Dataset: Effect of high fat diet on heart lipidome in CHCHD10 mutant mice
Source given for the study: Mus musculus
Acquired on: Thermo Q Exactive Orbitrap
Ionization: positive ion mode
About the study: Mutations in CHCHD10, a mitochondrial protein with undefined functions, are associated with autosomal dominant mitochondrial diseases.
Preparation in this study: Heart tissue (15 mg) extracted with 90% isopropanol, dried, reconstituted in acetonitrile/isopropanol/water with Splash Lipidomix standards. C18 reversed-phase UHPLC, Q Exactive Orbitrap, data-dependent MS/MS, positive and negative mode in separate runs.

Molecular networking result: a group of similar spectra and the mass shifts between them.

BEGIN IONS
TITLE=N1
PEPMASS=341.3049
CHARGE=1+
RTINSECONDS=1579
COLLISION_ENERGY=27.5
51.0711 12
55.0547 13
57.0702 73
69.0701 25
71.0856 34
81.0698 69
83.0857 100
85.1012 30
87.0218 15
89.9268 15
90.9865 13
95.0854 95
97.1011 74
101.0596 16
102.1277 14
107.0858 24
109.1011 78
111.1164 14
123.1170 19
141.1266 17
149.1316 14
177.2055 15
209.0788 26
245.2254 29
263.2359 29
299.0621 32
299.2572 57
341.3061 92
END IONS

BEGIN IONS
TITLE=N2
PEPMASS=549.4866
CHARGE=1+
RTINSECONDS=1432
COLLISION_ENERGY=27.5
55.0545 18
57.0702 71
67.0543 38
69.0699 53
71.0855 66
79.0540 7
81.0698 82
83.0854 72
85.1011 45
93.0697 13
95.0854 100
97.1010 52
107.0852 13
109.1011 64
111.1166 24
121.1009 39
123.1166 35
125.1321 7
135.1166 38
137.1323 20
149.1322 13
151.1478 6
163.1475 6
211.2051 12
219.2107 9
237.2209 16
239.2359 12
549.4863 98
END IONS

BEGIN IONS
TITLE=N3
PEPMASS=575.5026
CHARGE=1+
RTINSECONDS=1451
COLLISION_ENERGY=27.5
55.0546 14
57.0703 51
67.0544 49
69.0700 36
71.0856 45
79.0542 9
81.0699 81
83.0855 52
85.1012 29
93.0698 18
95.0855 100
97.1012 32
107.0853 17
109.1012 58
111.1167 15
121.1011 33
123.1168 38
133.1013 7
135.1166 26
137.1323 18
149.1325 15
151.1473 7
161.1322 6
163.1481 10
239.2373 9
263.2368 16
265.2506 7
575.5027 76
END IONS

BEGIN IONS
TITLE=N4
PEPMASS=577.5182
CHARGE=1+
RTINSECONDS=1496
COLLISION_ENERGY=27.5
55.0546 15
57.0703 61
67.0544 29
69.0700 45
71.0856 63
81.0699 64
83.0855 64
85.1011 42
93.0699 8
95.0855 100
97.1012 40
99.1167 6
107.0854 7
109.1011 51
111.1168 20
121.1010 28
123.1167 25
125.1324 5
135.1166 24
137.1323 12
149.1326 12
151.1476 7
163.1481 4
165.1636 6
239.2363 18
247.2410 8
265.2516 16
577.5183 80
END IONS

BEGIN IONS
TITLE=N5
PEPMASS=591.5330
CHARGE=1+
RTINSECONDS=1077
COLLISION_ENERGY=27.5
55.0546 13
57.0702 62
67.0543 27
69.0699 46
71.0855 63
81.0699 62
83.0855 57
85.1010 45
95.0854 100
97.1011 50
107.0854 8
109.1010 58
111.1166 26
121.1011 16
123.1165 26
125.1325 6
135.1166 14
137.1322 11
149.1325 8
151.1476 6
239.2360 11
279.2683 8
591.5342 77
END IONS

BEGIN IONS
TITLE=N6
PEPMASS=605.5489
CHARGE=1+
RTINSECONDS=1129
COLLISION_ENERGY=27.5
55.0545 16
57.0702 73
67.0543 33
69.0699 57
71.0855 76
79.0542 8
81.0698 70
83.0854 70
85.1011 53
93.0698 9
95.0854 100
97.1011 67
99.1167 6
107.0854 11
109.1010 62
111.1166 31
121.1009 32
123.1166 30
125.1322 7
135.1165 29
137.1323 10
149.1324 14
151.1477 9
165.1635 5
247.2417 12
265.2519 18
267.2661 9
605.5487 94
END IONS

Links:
N5 vs N4: delta m/z 14.0148, +CH2
N5 vs N2: delta m/z 42.0463, +C3H6
N6 vs N5: delta m/z 14.0159, +CH2
N5 vs N3: delta m/z 16.0304, +CH4
N5 vs N1: delta m/z 250.2280, +C17H30O

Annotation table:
N5: Ion C38H71O4+, likely [M+H-H2O]+ of C38H72O5; structure open.
N4: Composition C37H69O4+; not identified further.
N2: Composition C35H65O4+; not identified further.
N6: Composition C39H73O4+; not identified further.
N3: Composition C37H67O4+; not identified further.
N1: Composition C21H41O3+; not identified further. May be an in-source fragment.
